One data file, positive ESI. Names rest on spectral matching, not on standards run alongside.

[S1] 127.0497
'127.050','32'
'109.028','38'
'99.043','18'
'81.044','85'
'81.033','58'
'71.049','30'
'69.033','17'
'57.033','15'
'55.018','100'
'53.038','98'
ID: The ion is C5H7N2O2+. Retention 1.5 min.
Annotated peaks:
  53.038: C4H5+ loss of CH2N2O2
  55.018: C3H3O+ loss of C2H4N2O
  57.033: C3H5O+ loss of C2H2N2O
  69.033: C4H5O+ loss of CH2N2O
  71.049: C4H7O+ loss of CN2O
  81.044: C4H5N2+ loss of CH2O2
  127.050: precursor

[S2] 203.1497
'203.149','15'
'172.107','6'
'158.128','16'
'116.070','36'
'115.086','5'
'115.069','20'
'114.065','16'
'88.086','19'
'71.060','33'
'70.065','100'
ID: C8H18N4O2, [M+H]+: Symmetric dimethylarginine or an isomer (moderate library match). CN=C(NC)NCCCC(N)C(=O)O The isomer N,N-dimethylarginine (CN(C)C(=N)NCCCC(N)C(=O)O) fits about as well. Belongs to Organic acids and derivatives / Carboxylic acids and derivatives. Retention 1.4 min.
Annotated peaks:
  70.065: C4H8N+ loss of C4H11N3O2
  71.060: C3H7N2+ loss of C5H12N2O2
  88.086: C3H10N3+ loss of C5H9NO2
  115.086: C5H11N2O+ loss of C3H8N2O
  116.070: C5H10NO2+ loss of C3H9N3
  158.128: C7H16N3O+ loss of CH3NO
  172.107: C7H14N3O2+ loss of CH5N
  203.149: precursor

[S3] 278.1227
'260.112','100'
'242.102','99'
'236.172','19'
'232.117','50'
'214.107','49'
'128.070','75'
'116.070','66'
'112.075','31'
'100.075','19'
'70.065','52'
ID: Likely formula C11H19NO7 ([M+H]+, ion C11H20NO7+). Class: Carboxylic acids and derivatives. Retention 1.4 min.
Annotated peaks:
  70.065: C4H8N+
  100.075: C5H10NO+ loss of C6H10O6
  112.075: C6H10NO+ loss of C5H10O6
  116.070: C5H10NO2+ loss of C6H10O5
  128.070: C6H10NO2+ loss of C5H10O5
  214.107: C10H16NO4+ loss of CH2O2 + H2O
  232.117: C10H18NO5+ loss of CH2O2
  242.102: C11H16NO5+ loss of 2 H2O
  260.112: C11H18NO6+ loss of H2O
Chance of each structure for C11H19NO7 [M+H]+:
  O=C(O)C1CCCN1CC1(O)OCC(O)C(O)C1O, p=0.09
  N-(1-Deoxy-1-fructosyl)proline, O=C(O)C1CCCN1CC1(O)OC(CO)C(O)C1O, p=0.07
  O=C(O)C1CCCN1C1C(O)OC(CO)C(O)C1O, p=0.04
  O=CC(O)C(O)C(O)C(O)CN1CCCC1C(=O)O (in silico), p=0.03
  other, p=0.77

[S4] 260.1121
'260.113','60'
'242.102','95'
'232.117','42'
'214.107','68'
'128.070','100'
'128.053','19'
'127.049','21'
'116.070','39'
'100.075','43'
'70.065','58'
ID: The ion is C11H18NO6+. Class: Carboxylic acids and derivatives. Retention 1.4 min.
Annotated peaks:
  70.065: C4H8N+ loss of C7H10O6
  100.075: C5H10NO+ loss of C6H8O5
  116.070: C5H10NO2+ loss of C6H8O4
  128.070: C6H10NO2+ loss of C5H8O4
  214.107: C10H16NO4+ loss of CH2O2
  232.117: C10H18NO5+ loss of CO
  260.113: precursor
Chance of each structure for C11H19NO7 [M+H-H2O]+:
  O=C(CN1CCCC1C(=O)O)C(O)C(O)C(O)CO, p=0.34
  N-(1-Deoxy-1-fructosyl)proline, O=C(O)C1CCCN1CC1(O)OC(CO)C(O)C1O, p=0.08
  other, p=0.58

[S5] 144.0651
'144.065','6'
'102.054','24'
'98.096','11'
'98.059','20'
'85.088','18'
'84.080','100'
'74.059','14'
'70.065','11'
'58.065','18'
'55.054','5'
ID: The ion is C6H10NO3+. Retention 1.4 min.
Annotated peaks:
  55.054: C4H7+ loss of C2H3NO3
  58.065: C3H8N+ loss of C3H2O3
  70.065: C4H8N+ loss of C2H2O3
  74.059: C3H8NO+ loss of C3H2O2
  98.059: C5H8NO+ loss of CH2O2
  102.054: C4H8NO2+ loss of C2H2O
  144.065: precursor

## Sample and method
Organism: Homo sapiens
Mass spectrometer: Orbitrap Fusion Lumos
Method: C18 HSS T3, positive mode
Extract: cold ethanol protein precipitation
Material: plasma (NIST SRM 1950)
Study: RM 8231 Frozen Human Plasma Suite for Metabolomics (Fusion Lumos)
